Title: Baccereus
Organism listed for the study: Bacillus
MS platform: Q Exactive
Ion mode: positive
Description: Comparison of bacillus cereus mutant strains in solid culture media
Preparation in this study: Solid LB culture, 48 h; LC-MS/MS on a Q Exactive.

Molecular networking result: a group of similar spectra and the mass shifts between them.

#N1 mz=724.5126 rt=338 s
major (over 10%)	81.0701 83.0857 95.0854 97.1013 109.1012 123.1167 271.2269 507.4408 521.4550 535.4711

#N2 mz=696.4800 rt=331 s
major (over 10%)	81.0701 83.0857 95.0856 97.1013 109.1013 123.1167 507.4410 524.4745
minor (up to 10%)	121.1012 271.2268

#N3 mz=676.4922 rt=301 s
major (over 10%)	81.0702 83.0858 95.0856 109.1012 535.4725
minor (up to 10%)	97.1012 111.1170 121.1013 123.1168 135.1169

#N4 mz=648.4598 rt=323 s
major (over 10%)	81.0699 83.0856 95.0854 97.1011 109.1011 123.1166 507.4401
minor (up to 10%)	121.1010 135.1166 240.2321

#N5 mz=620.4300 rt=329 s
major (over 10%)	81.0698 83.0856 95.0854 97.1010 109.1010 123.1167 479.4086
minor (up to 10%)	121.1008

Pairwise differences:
N3 = N4 +C2H4 (28.0325)
N2 = N4 +CH4O2 (48.0202)
N4 = N5 +C2H4 (28.0298)
N1 = N4 +C3H8O2 (76.0528)

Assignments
N4: PE 29:1, C34H66NO8P, [M+H]+; phosphatidylethanolamine by its class-specific fragments.
N3: [M+H]+ of PE 31:1, C36H70NO8P (rule-based lipid annotation).
N2: Likely formula C35H67O10P ([M+NH4]+, ion C35H71NO10P+). Likely class: Glycerophospholipids.
N5: Fragments are those of a phosphatidylethanolamine. Mass fits PE 27:1, C32H62NO8P, as [M+H]+.
N1: Likely formula C37H71O10P ([M+NH4]+, ion C37H75NO10P+). Likely class: Glycerophospholipids.
